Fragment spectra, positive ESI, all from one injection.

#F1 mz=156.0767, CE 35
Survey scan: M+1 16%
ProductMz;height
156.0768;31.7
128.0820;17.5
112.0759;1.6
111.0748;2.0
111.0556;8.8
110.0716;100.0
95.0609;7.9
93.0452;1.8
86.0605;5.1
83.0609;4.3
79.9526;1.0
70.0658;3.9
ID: Ion formula C6H10N3O2+; adduct and structure open. Class: Carboxylic acids and derivatives. Possibly formed in the source. RT 5.7 min.
Peaks: m/z 83.0609 C4H7N2+ (C2H3NO2 lost); m/z 86.0605 C4H8NO+ (C2H2N2O lost); m/z 95.0609 C5H7N2+ (CH3NO2 lost); m/z 110.0716 C5H8N3+ (CH2O2 lost); m/z 111.0556 C5H7N2O+ (CH3NO lost); m/z 128.0820 C5H10N3O+ (CO lost); m/z 156.0768 precursor

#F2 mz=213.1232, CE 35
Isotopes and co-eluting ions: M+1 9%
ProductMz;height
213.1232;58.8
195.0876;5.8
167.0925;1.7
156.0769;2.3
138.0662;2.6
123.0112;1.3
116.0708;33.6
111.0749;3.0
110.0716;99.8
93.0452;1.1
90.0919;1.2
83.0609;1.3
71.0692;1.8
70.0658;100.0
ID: C10H17N2O3+; most likely C10H16N2O3 as [M+H]+. No structure assigned. Class: Carboxylic acids and derivatives. RT 5.7 min.
Chance of each structure for C10H16N2O3 [M+H]+: Pro-Pro, O=C(O)C1CCCN1C(=O)C1CCCN1 44%; none of these 56%
Peaks: m/z 70.0658 C4H8N+; m/z 116.0708 C5H10NO2+ (C5H7NO lost); m/z 213.1232 precursor

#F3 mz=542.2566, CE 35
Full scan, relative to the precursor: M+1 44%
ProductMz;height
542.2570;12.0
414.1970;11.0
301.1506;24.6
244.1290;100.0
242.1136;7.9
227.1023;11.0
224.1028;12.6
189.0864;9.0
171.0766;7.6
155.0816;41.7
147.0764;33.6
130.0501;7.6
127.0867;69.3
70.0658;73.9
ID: C22H36N7O9+; most likely C22H35N7O9 as [M+H]+. No structure assigned. Class: Polypeptides. RT 5.7 min.
Peaks: m/z 70.0658 C4H8N+; m/z 127.0867 C6H11N2O+; m/z 130.0501 C5H8NO3+; m/z 147.0764 C5H11N2O3+; m/z 155.0816 C7H11N2O2+; m/z 171.0766 C7H11N2O3+; m/z 224.1028 C10H14N3O3+; m/z 227.1023 C10H15N2O4+; m/z 242.1136 C10H16N3O4+; m/z 244.1290 C10H18N3O4+; m/z 414.1970 C12H28N7O9+; m/z 542.2570 precursor

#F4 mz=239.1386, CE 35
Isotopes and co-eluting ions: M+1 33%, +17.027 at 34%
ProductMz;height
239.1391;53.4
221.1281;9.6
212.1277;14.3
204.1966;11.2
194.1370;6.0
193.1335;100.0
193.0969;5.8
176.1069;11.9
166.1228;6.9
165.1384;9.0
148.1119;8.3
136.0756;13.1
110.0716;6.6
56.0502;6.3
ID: No annotation. RT 5.8 min.

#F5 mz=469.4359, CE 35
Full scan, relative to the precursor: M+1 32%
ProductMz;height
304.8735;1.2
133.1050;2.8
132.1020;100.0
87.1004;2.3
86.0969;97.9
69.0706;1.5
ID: Ion formula probably C28H57N2O3+. Class: Carboxylic acids and derivatives. RT 5.8 min.
Peaks: m/z 86.0969 C5H12N+; m/z 132.1020 C6H14NO2+

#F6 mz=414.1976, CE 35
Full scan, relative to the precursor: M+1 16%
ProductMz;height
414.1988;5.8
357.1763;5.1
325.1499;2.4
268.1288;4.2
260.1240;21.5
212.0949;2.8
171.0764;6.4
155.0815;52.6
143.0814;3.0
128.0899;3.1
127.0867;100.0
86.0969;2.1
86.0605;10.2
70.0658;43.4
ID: C17H28N5O7+; most likely C17H27N5O7 as [M+H]+. No structure assigned. Class: Polypeptides. RT 5.9 min.
Chance of each structure for C17H27N5O7 [M+H]+: CC(NC(=O)CNC(=O)C1CC(O)CN1C(=O)C1CCCN1C(=O)CN)C(=O)O (in silico) 14%; none of these 86%
Peaks: m/z 70.0658 C4H8N+; m/z 86.0605 C4H8NO+; m/z 127.0867 C6H11N2O+; m/z 155.0815 C7H11N2O2+; m/z 171.0764 C7H11N2O3+; m/z 260.1240 C10H18N3O5+; m/z 357.1763 C15H25N4O6+ (C2H3NO lost); m/z 414.1988 precursor

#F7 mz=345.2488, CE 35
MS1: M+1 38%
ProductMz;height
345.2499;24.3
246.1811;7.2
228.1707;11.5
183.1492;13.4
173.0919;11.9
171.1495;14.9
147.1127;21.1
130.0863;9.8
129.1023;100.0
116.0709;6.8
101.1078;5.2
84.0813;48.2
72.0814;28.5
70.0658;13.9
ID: C16H33N4O4+; most likely C16H32N4O4 as [M+H]+. No structure assigned. Class: Polypeptides. RT 5.9 min.
Chance of each structure for C16H32N4O4 [M+H]+: Lys-Val-Val, CC(C)C(NC(=O)C(NC(=O)C(N)CCCCN)C(C)C)C(=O)O 44%; none of these 56%
Peaks: m/z 70.0658 C4H8N+; m/z 72.0814 C4H10N+; m/z 84.0813 C5H10N+; m/z 101.1078 C5H13N2+; m/z 116.0709 C5H10NO2+; m/z 129.1023 C6H13N2O+; m/z 130.0863 C6H12NO2+; m/z 147.1127 C6H15N2O2+; m/z 171.1495 C9H19N2O+; m/z 173.0919 C7H13N2O3+; m/z 183.1492 C10H19N2O+; m/z 228.1707 C11H22N3O2+; m/z 246.1811 C11H24N3O3+ (C5H9NO lost); m/z 345.2499 precursor

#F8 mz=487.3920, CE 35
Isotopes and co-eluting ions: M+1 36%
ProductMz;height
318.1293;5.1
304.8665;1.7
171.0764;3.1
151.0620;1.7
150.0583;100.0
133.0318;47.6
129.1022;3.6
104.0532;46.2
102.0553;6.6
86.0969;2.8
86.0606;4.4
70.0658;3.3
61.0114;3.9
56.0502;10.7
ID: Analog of Met-C23:0 (CCCCCCCCCCCCCCCCCCCCCCC(=O)NC(CCSC)C(=O)O); mass difference +0.9952, +N -CH. Likely C27H54N2O3S, observed as [M+H]+. The scaffold is a hypothesis. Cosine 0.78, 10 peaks. RT 6.0 min.
Peaks: m/z 56.0502 C3H6N+; m/z 61.0114 C2H5S+; m/z 70.0658 C4H8N+; m/z 86.0969 C5H12N+; m/z 102.0553 C4H8NO2+; m/z 104.0532 C4H10NS+; m/z 133.0318 C5H9O2S+; m/z 150.0583 C5H12NO2S+

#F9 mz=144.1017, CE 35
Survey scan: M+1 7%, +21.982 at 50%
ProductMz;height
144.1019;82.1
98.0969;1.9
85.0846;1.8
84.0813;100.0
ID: Ion formula C7H14NO2+; adduct and structure open. RT 6.0 min.
Peaks: m/z 84.0813 C5H10N+ (C2H4O2 lost); m/z 144.1019 precursor

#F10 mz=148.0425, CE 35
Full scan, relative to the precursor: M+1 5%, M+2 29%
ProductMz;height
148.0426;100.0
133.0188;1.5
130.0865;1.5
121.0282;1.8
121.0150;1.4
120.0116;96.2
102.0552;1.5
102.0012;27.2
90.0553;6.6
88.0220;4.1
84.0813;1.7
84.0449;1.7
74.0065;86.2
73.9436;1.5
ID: Ion formula C5H10NO2S+; adduct and structure open. Class: Carboxylic acids and derivatives. RT 6.0 min.
Peaks: m/z 74.0065 C2H4NS+ (C3H6O2 lost); m/z 88.0220 C3H6NS+ (C2H4O2 lost); m/z 90.0553 C3H8NO2+ (C2H2S lost); m/z 102.0012 C3H4NOS+ (C2H6O lost); m/z 120.0116 C3H6NO2S+ (C2H4 lost); m/z 148.0426 precursor

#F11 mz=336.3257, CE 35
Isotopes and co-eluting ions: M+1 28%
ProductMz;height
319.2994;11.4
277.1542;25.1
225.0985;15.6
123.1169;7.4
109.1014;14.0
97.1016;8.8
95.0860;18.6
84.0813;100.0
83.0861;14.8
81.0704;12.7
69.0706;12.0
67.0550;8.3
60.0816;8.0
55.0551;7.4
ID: Ion formula probably C22H42NO+. RT 6.0 min.
Peaks: m/z 55.0551 C4H7+; m/z 60.0816 C3H10N+; m/z 67.0550 C5H7+; m/z 69.0706 C5H9+; m/z 81.0704 C6H9+; m/z 83.0861 C6H11+; m/z 84.0813 C5H10N+; m/z 95.0860 C7H11+; m/z 97.1016 C7H13+; m/z 109.1014 C8H13+; m/z 123.1169 C9H15+; m/z 319.2994 C22H39O+ (NH3 lost)

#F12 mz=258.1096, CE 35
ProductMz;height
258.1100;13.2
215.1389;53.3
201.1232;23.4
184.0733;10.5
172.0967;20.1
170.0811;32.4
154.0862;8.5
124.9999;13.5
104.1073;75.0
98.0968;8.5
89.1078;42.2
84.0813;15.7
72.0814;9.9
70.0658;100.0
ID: Ion formula C8H21NO6P+; adduct and structure open. RT 6.0 min.
Peaks: m/z 70.0658 C4H8N+; m/z 72.0814 C4H10N+; m/z 84.0813 C5H10N+; m/z 98.0968 C6H12N+; m/z 104.1073 C5H14NO+; m/z 124.9999 C2H6O4P+; m/z 154.0862 C8H12NO2+; m/z 170.0811 C8H12NO3+ (H9O3P lost); m/z 172.0967 C8H14NO3+ (H7O3P lost); m/z 184.0733 C5H15NO4P+ (C3H6O2 lost); m/z 258.1100 precursor

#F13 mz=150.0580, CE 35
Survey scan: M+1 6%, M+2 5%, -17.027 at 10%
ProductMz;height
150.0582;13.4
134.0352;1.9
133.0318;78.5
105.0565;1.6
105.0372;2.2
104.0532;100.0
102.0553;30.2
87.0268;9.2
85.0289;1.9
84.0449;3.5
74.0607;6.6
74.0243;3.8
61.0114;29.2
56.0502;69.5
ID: Putatively Methionine (C5H11NO2S, [M+H]+): CSCCC(N)C(=O)O Stereochemistry is not determined. Belongs to Organic acids and derivatives > Carboxylic acids and derivatives. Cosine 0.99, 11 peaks. RT 6.0 min.
Peaks: m/z 56.0502 C3H6N+ (C2H6O2S lost); m/z 61.0114 C2H5S+ (C3H7NO2 lost); m/z 74.0243 C2H4NO2+ (C3H8S lost); m/z 74.0607 C3H8NO+ (C2H4OS lost); m/z 84.0449 C4H6NO+ (CH6OS lost); m/z 85.0289 C4H5O2+ (CH7NS lost); m/z 87.0268 C4H7S+ (CH5NO2 lost); m/z 102.0553 C4H8NO2+ (CH4S lost); m/z 104.0532 C4H10NS+ (CH2O2 lost); m/z 105.0372 C4H9OS+ (CH3NO lost); m/z 133.0318 C5H9O2S+ (NH3 lost); m/z 150.0582 precursor

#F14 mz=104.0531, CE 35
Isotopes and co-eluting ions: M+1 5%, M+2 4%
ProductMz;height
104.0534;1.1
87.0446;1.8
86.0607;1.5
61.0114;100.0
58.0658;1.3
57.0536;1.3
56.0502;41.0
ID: Ion formula C4H10NS+; adduct and structure open. Possibly formed in the source. RT 6.1 min.
Peaks: m/z 56.0502 C3H6N+ (CH4S lost); m/z 61.0114 C2H5S+ (C2H5N lost); m/z 104.0534 precursor

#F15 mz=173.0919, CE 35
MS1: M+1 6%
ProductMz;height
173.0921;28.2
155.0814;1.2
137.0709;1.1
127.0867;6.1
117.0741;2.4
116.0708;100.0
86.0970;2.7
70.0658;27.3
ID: Glycyl-L-proline, NCC(=O)N1CCCC1C(=O)O or a close isomer (C7H12N2O3, [M+H]+). Class: Carboxylic acids and derivatives. RT 6.1 min.
Chance of each structure for C7H12N2O3 [M+H]+: Glycyl-L-proline, NCC(=O)N1CCCC1C(=O)O 90%; none of these 10%
Peaks: m/z 70.0658 C4H8N+; m/z 116.0708 C5H10NO2+ (C2H3NO lost); m/z 127.0867 C6H11N2O+ (CH2O2 lost); m/z 173.0921 precursor

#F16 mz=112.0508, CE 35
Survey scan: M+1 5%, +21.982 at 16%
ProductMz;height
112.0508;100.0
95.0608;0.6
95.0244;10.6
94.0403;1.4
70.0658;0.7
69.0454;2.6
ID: C4H6N3O+; most likely C4H5N3O as [M+H]+. No structure assigned. Class: Diazines. RT 6.1 min.
Chance of each structure for C4H5N3O [M+H]+: Cytosine, N=c1ccnc(O)[nH]1 28%; none of these 72%
Peaks: m/z 69.0454 C3H5N2+ (HNCO lost); m/z 94.0403 C4H4N3+ (H2O lost); m/z 95.0244 C4H3N2O+ (NH3 lost); m/z 112.0508 precursor

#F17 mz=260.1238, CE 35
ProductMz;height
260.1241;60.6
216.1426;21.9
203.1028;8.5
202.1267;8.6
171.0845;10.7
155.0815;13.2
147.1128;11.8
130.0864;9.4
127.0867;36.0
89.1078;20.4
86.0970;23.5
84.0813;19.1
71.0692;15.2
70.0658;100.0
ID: Ion formula C10H18N3O5+; adduct and structure open. RT 6.1 min.
Peaks: m/z 70.0658 C4H8N+; m/z 84.0813 C5H10N+; m/z 86.0970 C5H12N+; m/z 89.1078 C4H13N2+; m/z 127.0867 C6H11N2O+; m/z 130.0864 C6H12NO2+; m/z 147.1128 C6H15N2O2+; m/z 155.0815 C7H11N2O2+; m/z 203.1028 C8H15N2O4+ (C2H3NO lost); m/z 260.1241 precursor

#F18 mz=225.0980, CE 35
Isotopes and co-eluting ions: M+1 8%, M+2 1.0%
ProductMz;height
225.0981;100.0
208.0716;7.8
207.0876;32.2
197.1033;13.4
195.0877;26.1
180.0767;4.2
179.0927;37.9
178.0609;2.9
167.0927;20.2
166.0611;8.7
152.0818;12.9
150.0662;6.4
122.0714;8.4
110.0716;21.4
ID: C9H13N4O3+; most likely C9H12N4O3 as [M+H]+. No structure assigned. Class: Carboxylic acids and derivatives. RT 6.1 min.
Chance of each structure for C9H12N4O3 [M+H]+: O=C1NC(Cc2cnc[nH]2)C(=O)NC1CO (in silico) 15%; none of these 85%
Peaks: m/z 110.0716 C5H8N3+; m/z 122.0714 C6H8N3+; m/z 150.0662 C7H8N3O+ (C2H5NO2 lost); m/z 152.0818 C7H10N3O+ (C2H3NO2 lost); m/z 166.0611 C7H8N3O2+ (C2H5NO lost); m/z 167.0927 C7H11N4O+ (C2H2O2 lost); m/z 178.0609 C8H8N3O2+ (CH5NO lost); m/z 179.0927 C8H11N4O+ (CH2O2 lost); m/z 180.0767 C8H10N3O2+ (CH3NO lost); m/z 195.0877 C8H11N4O2+ (CH2O lost); m/z 197.1033 C8H13N4O2+ (CO lost); m/z 207.0876 C9H11N4O2+ (H2O lost); m/z 208.0716 C9H10N3O3+ (NH3 lost); m/z 225.0981 precursor

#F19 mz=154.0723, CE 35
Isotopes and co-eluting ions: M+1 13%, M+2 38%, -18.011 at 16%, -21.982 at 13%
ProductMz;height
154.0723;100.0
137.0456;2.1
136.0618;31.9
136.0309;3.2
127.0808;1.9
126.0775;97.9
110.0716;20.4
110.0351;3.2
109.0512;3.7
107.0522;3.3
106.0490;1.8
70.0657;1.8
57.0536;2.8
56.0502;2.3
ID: C5H7N5O, [M+H]+: c1nc(N)c(NC=O)c(N)n1 or an isomer (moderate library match). (Organoheterocyclic compounds / Diazines). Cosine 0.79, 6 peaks. RT 6.2 min.
Peaks: m/z 109.0512 C4H5N4+ (CH3NO lost); m/z 110.0351 C4H4N3O+ (CH4N2 lost); m/z 136.0618 C5H6N5+ (H2O lost); m/z 137.0456 C5H5N4O+ (NH3 lost); m/z 154.0723 precursor

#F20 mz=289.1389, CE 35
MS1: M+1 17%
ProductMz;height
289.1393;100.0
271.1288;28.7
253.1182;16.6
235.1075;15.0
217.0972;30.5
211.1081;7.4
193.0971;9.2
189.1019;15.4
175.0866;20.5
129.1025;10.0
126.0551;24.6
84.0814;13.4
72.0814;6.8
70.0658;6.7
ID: C12H21N2O6+; most likely C12H20N2O6 as [M+H]+. No structure assigned. Class: Diazines. RT 6.2 min.
Chance of each structure for C12H20N2O6 [M+H]+: 4-[6-(2,3,4-trihydroxybutyl)pyrazin-2-yl]butane-1,2,3-triol, OCC(O)C(O)Cc1cncc(CC(O)C(O)CO)n1 9%; 4-[5-(2,3,4-trihydroxybutyl)pyrazin-2-yl]butane-1,2,3-triol, OCC(O)C(O)Cc1cnc(CC(O)C(O)CO)cn1 (in silico) 8%; 1-[5-(3,4-dihydroxybutyl)pyrazin-2-yl]butane-1,2,3,4-tetrol, OCC(O)CCc1cnc(C(O)C(O)C(O)CO)cn1 4%; none of these 79%
Peaks: m/z 70.0658 C4H8N+; m/z 72.0814 C4H10N+; m/z 84.0814 C5H10N+; m/z 126.0551 C6H8NO2+; m/z 129.1025 C6H13N2O+; m/z 175.0866 C10H11N2O+; m/z 189.1019 C11H13N2O+; m/z 193.0971 C10H13N2O2+ (C2H8O4 lost); m/z 211.1081 C10H15N2O3+ (C2H6O3 lost); m/z 217.0972 C12H13N2O2+ (H8O4 lost); m/z 235.1075 C12H15N2O3+ (3 H2O lost); m/z 253.1182 C12H17N2O4+ (2 H2O lost); m/z 271.1288 C12H19N2O5+ (H2O lost); m/z 289.1393 precursor

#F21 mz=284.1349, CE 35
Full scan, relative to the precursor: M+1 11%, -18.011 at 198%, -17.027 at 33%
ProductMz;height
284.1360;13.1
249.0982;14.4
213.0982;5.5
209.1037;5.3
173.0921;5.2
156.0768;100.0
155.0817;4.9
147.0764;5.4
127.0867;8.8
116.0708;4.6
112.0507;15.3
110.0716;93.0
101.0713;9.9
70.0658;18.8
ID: C11H18N5O4+; most likely C11H17N5O4 as [M+H]+. No structure assigned. Class: Carboxylic acids and derivatives. RT 6.2 min.
Chance of each structure for C11H17N5O4 [M+H]+: Histidylglutamine, NC(=O)CCC(NC(=O)C(N)Cc1c[nH]cn1)C(=O)O 10%; glutaminylhistidine, NC(=O)CCC(N)C(=O)NC(Cc1cnc[nH]1)C(=O)O 4%; none of these 86%
Peaks: m/z 70.0658 C4H8N+; m/z 101.0713 C4H9N2O+; m/z 110.0716 C5H8N3+; m/z 112.0507 C4H6N3O+; m/z 116.0708 C5H10NO2+; m/z 127.0867 C6H11N2O+; m/z 147.0764 C5H11N2O3+; m/z 155.0817 C7H11N2O2+; m/z 156.0768 C6H10N3O2+; m/z 173.0921 C7H13N2O3+; m/z 209.1037 C9H13N4O2+ (C2H5NO2 lost); m/z 213.0982 C8H13N4O3+ (C3H5NO lost); m/z 249.0982 C11H13N4O3+ (H2O + NH3 lost); m/z 284.1360 precursor

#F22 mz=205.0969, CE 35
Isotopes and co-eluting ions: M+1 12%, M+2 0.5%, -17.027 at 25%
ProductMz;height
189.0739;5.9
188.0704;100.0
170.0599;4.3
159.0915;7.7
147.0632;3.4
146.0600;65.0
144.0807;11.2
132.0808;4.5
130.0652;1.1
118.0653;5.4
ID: C11H12N2O2, seen as [M+H]+. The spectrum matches Tryptophan, NC(Cc1c[nH]c2ccccc12)C(=O)O (MSI level 2). The spectrum does not separate it from O=C(O)CNCc1c[nH]c2ccccc12. Class: Indoles and derivatives. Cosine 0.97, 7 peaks. RT 6.2 min.
Peaks: m/z 118.0653 C8H8N+ (C3H5NO2 lost); m/z 130.0652 C9H8N+ (C2H5NO2 lost); m/z 132.0808 C9H10N+ (C2H3NO2 lost); m/z 144.0807 C10H10N+ (CH3NO2 lost); m/z 146.0600 C9H8NO+ (C2H5NO lost); m/z 159.0915 C10H11N2+ (CH2O2 lost); m/z 170.0599 C11H8NO+ (H2O + NH3 lost); m/z 188.0704 C11H10NO2+ (NH3 lost)

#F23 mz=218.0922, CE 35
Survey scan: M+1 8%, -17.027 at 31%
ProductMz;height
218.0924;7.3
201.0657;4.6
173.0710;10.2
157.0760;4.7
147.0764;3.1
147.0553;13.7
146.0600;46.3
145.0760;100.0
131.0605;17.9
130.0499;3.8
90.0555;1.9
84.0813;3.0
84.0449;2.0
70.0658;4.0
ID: C11H12N3O2+; most likely C11H11N3O2 as [M+H]+. No structure assigned. RT 6.3 min.
Chance of each structure for C11H11N3O2 [M+H]+: 2-amino-3-quinazolin-4-ylpropanoic acid, NC(Cc1ncnc2ccccc12)C(=O)O 10%; none of these 90%
Peaks: m/z 70.0658 C4H8N+; m/z 131.0605 C8H7N2+ (C3H5NO2 lost); m/z 145.0760 C9H9N2+ (C2H3NO2 lost); m/z 146.0600 C9H8NO+ (C2H4N2O lost); m/z 147.0553 C8H7N2O+ (C3H5NO lost); m/z 157.0760 C10H9N2+ (CH3NO2 lost); m/z 173.0710 C10H9N2O+ (CH3NO lost); m/z 201.0657 C11H9N2O2+ (NH3 lost); m/z 218.0924 precursor

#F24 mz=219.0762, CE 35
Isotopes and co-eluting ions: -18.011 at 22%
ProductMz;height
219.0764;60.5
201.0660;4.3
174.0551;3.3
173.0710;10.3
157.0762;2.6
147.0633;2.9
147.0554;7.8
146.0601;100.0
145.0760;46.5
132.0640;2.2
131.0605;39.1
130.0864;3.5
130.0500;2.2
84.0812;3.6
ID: C11H11N2O3+; most likely C11H10N2O3 as [M+H]+. No structure assigned. RT 6.3 min.
Chance of each structure for C11H10N2O3 [M+H]+: 2-amino-3-(2-oxoindol-3-yl)propanoic acid, NC(CC1=c2ccccc2=NC1=O)C(=O)O 7%; 3-(5-hydroxy-1H-indol-3-yl)-2-iminopropanoic acid, N=C(Cc1c[nH]c2ccc(O)cc12)C(=O)O 4%; none of these 89%
Peaks: m/z 131.0605 C8H7N2+ (C3H4O3 lost); m/z 145.0760 C9H9N2+ (C2H2O3 lost); m/z 146.0601 C9H8NO+ (C2H3NO2 lost); m/z 147.0554 C8H7N2O+ (C3H4O2 lost); m/z 173.0710 C10H9N2O+ (CH2O2 lost); m/z 201.0660 C11H9N2O2+ (H2O lost); m/z 219.0764 precursor

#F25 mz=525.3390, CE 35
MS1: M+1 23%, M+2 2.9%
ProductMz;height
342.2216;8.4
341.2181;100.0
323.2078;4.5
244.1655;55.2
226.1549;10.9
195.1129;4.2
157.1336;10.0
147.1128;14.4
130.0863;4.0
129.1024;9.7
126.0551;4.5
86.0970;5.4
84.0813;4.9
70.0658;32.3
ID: C25H45N6O6+; most likely C25H44N6O6 as [M+H]+. No structure assigned. Class: Polypeptides. RT 6.3 min.
Chance of each structure for C25H44N6O6 [M+H]+: CCC(C)C(NC(=O)C(C)N)C(=O)N1CCCC1C(=O)N1CCCC1C(=O)NC(CCCCN)C(=O)O (in silico) 15%; CC(C)CC(NC(=O)C(C)N)C(=O)N1CCCC1C(=O)N1CCCC1C(=O)NC(CCCCN)C(=O)O (in silico) 9%; none of these 76%
Peaks: m/z 70.0658 C4H8N+; m/z 84.0813 C5H10N+; m/z 86.0970 C5H12N+; m/z 126.0551 C6H8NO2+; m/z 129.1024 C6H13N2O+; m/z 130.0863 C6H12NO2+; m/z 147.1128 C6H15N2O2+; m/z 157.1336 C8H17N2O+; m/z 195.1129 C10H15N2O2+; m/z 226.1549 C11H20N3O2+; m/z 244.1655 C11H22N3O3+; m/z 323.2078 C16H27N4O3+; m/z 341.2181 C16H29N4O4+

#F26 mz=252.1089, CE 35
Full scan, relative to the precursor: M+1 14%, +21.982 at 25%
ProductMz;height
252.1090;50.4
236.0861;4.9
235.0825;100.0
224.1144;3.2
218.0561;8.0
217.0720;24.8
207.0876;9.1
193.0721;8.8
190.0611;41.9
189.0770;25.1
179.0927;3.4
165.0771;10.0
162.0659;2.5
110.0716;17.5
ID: C10H14N5O3+; most likely C10H13N5O3 as [M+H]+. No structure assigned. Class: Carboxylic acids and derivatives. RT 6.3 min.
Chance of each structure: NC(=O)CC1NC(=O)C(Cc2cnc[nH]2)NC1=O as [M+H]+ (in silico) 20%; Asparaginyl-Histidine, NC(=O)CC(N)C(=O)NC(Cc1c[nH]cn1)C(=O)O as [M+H-H2O]+ 4%; none of these 76%
Peaks: m/z 110.0716 C5H8N3+; m/z 165.0771 C7H9N4O+ (C3H5NO2 lost); m/z 189.0770 C9H9N4O+ (CH5NO2 lost); m/z 190.0611 C9H8N3O2+ (CH6N2O lost); m/z 193.0721 C8H9N4O2+ (C2H5NO lost); m/z 207.0876 C9H11N4O2+ (CH3NO lost); m/z 217.0720 C10H9N4O2+ (H2O + NH3 lost); m/z 235.0825 C10H11N4O3+ (NH3 lost); m/z 252.1090 precursor

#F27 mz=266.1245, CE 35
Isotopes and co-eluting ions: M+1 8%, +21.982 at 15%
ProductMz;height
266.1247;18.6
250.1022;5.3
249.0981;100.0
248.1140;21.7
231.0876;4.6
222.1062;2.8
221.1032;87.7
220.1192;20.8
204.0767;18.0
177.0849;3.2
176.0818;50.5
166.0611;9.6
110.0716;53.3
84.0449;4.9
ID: C11H16N5O3+; most likely C11H15N5O3 as [M+H]+. No structure assigned. Class: Carboxylic acids and derivatives. RT 6.3 min.
Chance of each structure: NC(=O)CCC1NC(=O)C(Cc2cnc[nH]2)NC1=O as [M+H]+ (in silico) 19%; glutaminylhistidine, NC(=O)CCC(N)C(=O)NC(Cc1cnc[nH]1)C(=O)O as [M+H-H2O]+ 4%; none of these 77%
Peaks: m/z 84.0449 C4H6NO+; m/z 110.0716 C5H8N3+; m/z 166.0611 C7H8N3O2+; m/z 176.0818 C9H10N3O+ (C2H6N2O2 lost); m/z 204.0767 C10H10N3O2+ (CH6N2O lost); m/z 220.1192 C10H14N5O+ (CH2O2 lost); m/z 221.1032 C10H13N4O2+ (CH3NO lost); m/z 231.0876 C11H11N4O2+ (H2O + NH3 lost); m/z 248.1140 C11H14N5O2+ (H2O lost); m/z 249.0981 C11H13N4O3+ (NH3 lost); m/z 266.1247 precursor

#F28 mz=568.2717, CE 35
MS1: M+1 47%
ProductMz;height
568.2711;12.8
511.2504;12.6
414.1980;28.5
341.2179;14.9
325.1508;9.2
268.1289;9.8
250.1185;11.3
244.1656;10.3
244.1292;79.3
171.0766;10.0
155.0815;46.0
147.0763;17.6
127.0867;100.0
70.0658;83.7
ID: C24H38N7O9+; most likely C24H37N7O9 as [M+H]+. No structure assigned. Class: Polypeptides. RT 6.3 min.
Peaks: m/z 70.0658 C4H8N+; m/z 127.0867 C6H11N2O+; m/z 147.0763 C5H11N2O3+; m/z 155.0815 C7H11N2O2+; m/z 171.0766 C7H11N2O3+; m/z 244.1292 C10H18N3O4+; m/z 244.1656 C11H22N3O3+; m/z 250.1185 C12H16N3O3+; m/z 414.1980 C17H28N5O7+; m/z 511.2504 C22H35N6O8+ (C2H3NO lost); m/z 568.2711 precursor

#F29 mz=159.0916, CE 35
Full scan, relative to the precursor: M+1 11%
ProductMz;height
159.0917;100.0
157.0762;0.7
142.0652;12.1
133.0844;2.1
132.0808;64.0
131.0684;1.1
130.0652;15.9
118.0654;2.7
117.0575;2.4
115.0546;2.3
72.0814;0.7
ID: C10H11N2+; most likely C10H10N2 as [M+H]+. No structure assigned. RT 6.4 min.
Chance of each structure for C10H10N2 [M+H]+: 1,2,3,4-tetrahydropyrrolo[2,3-b]indole, c1ccc2c3c([nH]c2c1)NCC3 15%; none of these 85%
Peaks: m/z 118.0654 C8H8N+ (C2H3N lost); m/z 130.0652 C9H8N+ (CH3N lost); m/z 132.0808 C9H10N+ (HCN lost); m/z 142.0652 C10H8N+ (NH3 lost); m/z 159.0917 precursor

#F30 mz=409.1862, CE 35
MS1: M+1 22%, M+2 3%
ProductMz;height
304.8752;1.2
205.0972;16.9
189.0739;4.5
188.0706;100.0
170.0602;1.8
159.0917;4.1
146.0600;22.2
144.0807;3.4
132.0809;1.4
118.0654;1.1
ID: Ion formula C22H25N4O4+; adduct and structure open. Class: Indoles and derivatives. RT 6.4 min.
Chance of each structure for C11H12N2O2 [2M+H]+: Tryptophan, NC(Cc1c[nH]c2ccccc12)C(=O)O 30%; none of these 70%
Peaks: m/z 146.0600 C9H8NO+; m/z 159.0917 C10H11N2+; m/z 188.0706 C11H10NO2+; m/z 205.0972 C11H13N2O2+

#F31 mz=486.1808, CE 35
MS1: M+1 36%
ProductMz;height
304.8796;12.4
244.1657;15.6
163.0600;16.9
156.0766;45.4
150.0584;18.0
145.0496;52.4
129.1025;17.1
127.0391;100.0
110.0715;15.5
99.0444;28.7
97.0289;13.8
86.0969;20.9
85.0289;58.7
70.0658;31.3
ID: Ion formula C18H32NO14+; adduct and structure open. RT 6.4 min.
Peaks: m/z 85.0289 C4H5O2+; m/z 97.0289 C5H5O2+; m/z 99.0444 C5H7O2+; m/z 127.0391 C6H7O3+; m/z 145.0496 C6H9O4+; m/z 163.0600 C6H11O5+

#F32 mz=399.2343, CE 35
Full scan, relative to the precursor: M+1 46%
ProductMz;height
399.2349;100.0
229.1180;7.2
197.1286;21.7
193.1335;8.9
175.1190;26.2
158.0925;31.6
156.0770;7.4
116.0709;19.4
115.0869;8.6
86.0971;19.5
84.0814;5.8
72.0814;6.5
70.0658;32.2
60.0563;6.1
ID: Level 3: C17H30N6O5 | [M+H]+ | Pyroglutamylisoleucylarginine or isomer | C(C)C(C)C(NC(=O)C1CCC(=O)N1)C(=O)NC(CCCN=C(N)N)C(=O)O. (Organic Polymers > Polypeptides). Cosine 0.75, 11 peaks. RT 6.4 min.
Peaks: m/z 70.0658 C4H8N+; m/z 72.0814 C4H10N+; m/z 84.0814 C5H10N+; m/z 86.0971 C5H12N+; m/z 115.0869 C5H11N2O+; m/z 116.0709 C5H10NO2+; m/z 158.0925 C6H12N3O2+; m/z 175.1190 C6H15N4O2+; m/z 197.1286 C10H17N2O2+; m/z 399.2349 precursor

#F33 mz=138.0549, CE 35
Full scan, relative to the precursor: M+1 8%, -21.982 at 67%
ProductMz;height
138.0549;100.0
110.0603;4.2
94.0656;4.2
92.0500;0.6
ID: Ion formula C7H8NO2+; adduct and structure open. Class: Pyridines and derivatives. RT 6.5 min.
Peaks: m/z 92.0500 C6H6N+ (CH2O2 lost); m/z 94.0656 C6H8N+ (CO2 lost); m/z 110.0603 C6H8NO+ (CO lost); m/z 138.0549 precursor

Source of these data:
Organism or sample type: Bacteroides fragilis
Mass spectrometer: Thermo Q-Exactive HF
Time: 24 h
Method: HILIC-HRMS
Strain: ATCC 25285
Treatment: 13C-labelled inulin tracer
Material: microbial cells
Run details: sample source: Bacteroides fragilis cells
Title: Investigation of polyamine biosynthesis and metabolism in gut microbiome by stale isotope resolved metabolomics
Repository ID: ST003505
